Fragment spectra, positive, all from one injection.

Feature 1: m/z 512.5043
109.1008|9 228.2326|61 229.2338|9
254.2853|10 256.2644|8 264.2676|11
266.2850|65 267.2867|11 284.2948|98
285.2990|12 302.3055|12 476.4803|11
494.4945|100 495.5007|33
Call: Tentative: Cer 32:0;O2 (C32H65NO3, [M+H]+). Retention time: 639 s.
Annotated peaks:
  109.1008: C8H13+
  228.2326: C14H30NO+
  266.2850: C18H36N+
  284.2948: C18H38NO+
  302.3055: C18H40NO2+
  476.4803: C32H62NO+ (loss of 2 H2O)
  494.4945: C32H64NO2+ (loss of H2O)

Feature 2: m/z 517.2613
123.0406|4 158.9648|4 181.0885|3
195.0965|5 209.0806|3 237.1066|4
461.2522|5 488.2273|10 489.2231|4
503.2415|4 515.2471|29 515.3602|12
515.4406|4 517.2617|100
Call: Not annotated. Retention time: 661 s.

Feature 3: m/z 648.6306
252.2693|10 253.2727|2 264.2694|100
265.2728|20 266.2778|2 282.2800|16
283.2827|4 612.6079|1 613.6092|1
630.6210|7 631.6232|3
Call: [M+H]+ of Cer 18:1;O2/24:1, C42H81NO3 (rule-based lipid annotation). Retention time: 733 s.
Annotated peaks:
  252.2693: C17H34N+
  264.2694: C18H34N+
  282.2800: C18H36NO+

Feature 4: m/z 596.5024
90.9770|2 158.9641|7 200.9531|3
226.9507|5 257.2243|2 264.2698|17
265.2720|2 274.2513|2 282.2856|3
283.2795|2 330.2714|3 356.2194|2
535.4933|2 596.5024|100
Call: No confident match or formula. Retention time: 639 s.

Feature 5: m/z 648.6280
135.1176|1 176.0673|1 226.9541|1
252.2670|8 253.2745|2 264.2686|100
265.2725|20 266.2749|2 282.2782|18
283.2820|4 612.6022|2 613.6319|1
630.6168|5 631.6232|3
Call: Head-group and chain ions give ceramide: Cer 18:1;O2/24:1, C42H81NO3, [M+H]+. Retention time: 727 s.
Annotated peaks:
  252.2670: C17H34N+
  264.2686: C18H34N+
  282.2782: C18H36NO+
  630.6168: C42H80NO2+ (loss of H2O)

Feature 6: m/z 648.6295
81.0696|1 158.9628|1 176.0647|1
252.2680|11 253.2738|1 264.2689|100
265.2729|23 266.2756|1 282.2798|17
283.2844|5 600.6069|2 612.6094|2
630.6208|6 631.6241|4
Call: Lipid: Cer 18:1;O2/24:1 (C42H81NO3, [M+H]+). Retention time: 728 s.
Annotated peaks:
  252.2680: C17H34N+
  264.2689: C18H34N+
  282.2798: C18H36NO+

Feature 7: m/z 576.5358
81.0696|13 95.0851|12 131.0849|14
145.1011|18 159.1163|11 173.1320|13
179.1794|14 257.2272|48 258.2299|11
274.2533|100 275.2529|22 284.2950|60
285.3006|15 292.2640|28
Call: C37H70NO3+; most likely C37H69NO3 as [M+H]+. No structure assigned. Estimated probability 0.96. Retention time: 670 s.
Annotated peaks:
  81.0696: C6H9+
  95.0851: C7H11+
  131.0849: C10H11+
  145.1011: C11H13+
  159.1163: C12H15+
  173.1320: C13H17+
  179.1794: C13H23+
  257.2272: C19H29+
  274.2533: C19H32N+
  284.2950: C18H38NO+
  292.2640: C19H34NO+

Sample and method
Organism or sample type: Kyphosus
Instrument: maXis
Sample: method: polar C18, ESI positive, DDA, maXis HD; extract: 50% MeOH/H2O; gut section: midgut; material: gut digesta
Dataset: Fishgut Samples from Kona June 2019
Tags: fish, gut, GI tract, pyloric caecum, stomach
